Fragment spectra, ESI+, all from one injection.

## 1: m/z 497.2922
107.0896(19)
109.1047(19)
121.1051(18)
123.1188(16)
133.1010(29) C10H13+
135.1157(29) C10H15+
145.1039(22) C8H17S+
147.1216(43) C8H19S+
149.1356(36)
159.1164(19) C12H15+
161.1333(49) C12H17+
173.1335(20) C13H17+
175.1498(29) C13H19+
177.1649(16) C13H21+
187.1541(23)
189.1650(39) C14H21+
201.1633(72) C15H21+
203.1785(39) C15H23+
208.0672(22)
213.1631(29) C16H21+
215.1802(100) C16H23+
216.1787(19)
217.1966(16) C16H25+
227.1788(31) C17H23+
229.1968(38)
243.2087(29)
255.2132(18)
257.2259(27) C19H29+
283.2359(24)
301.2461(17)
321.2607(15) C21H37S+
381.3158(30) C24H45OS+
399.3209(65)
400.3281(16)
417.3309(35)
464.2743(25)
What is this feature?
Composition C27H45O6S+; not identified further. Class: Steroids and steroid derivatives. Estimated probability 0.94. Retention 296 s.

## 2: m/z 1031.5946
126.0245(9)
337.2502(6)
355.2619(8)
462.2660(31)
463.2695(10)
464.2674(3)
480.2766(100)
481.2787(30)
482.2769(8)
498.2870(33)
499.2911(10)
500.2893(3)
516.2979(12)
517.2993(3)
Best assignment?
Composition C52H91N2O14S2+; not identified further. Class: Steroids and steroid derivatives. Estimated probability 1.00. Retention 247 s.

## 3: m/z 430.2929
107.0894(35)
109.1056(26)
119.0886(31)
121.1016(30) C9H13+
131.0882(55)
133.1048(50)
135.1203(36)
143.0880(28)
147.1190(39)
157.1025(39) C12H13+
158.0819(55) C7H12NO3+
159.1152(80)
161.1329(48) C12H17+
171.1179(29) C13H15+
173.1353(51)
175.1131(25) C12H15O+
183.1181(50) C14H15+
185.1323(52) C14H17+
187.1548(41)
197.1306(34)
199.1484(100) C15H19+
201.1606(28)
209.1320(62) C16H17+
211.1478(71) C16H19+
213.1635(91) C16H21+
214.1687(37)
223.1509(39)
225.1556(46)
227.1457(58)
227.1819(31) C17H23+
250.1615(27)
255.1689(27)
255.2109(40) C19H27+
319.2421(86) C24H31+
337.2531(98) C24H33O+ loss of C2H7NO3
412.2805(92)
Which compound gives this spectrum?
Composition C26H40NO4+; not identified further. Class: Steroids and steroid derivatives. Estimated probability 1.00. Retention 257 s.

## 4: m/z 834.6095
337.2516(5) C24H33O+
355.2614(100) C24H35O2+
356.2652(27)
357.2680(4)
373.2724(93) C24H37O3+
374.2749(26)
375.2789(3)
391.2842(7) C24H39O4+
392.2906(2)
426.3197(19)
427.3236(5)
431.2773(9)
Annotation?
Composition C48H84NO10+; not identified further. Class: Steroids and steroid derivatives. Estimated probability 0.97. Retention 298 s.

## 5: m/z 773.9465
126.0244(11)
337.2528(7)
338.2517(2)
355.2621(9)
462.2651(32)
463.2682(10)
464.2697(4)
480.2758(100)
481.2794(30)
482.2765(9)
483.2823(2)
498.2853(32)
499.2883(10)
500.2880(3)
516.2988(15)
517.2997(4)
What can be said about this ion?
No annotation. Retention 246 s.

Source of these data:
Source given for the study: animalia
MS platform: maXis
Preparation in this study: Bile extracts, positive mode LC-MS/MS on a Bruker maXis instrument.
Material: bile
Method: positive mode LC-MS/MS, maXis
Study: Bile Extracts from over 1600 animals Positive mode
Tags: Bile Acids, Animals, Bile Salts
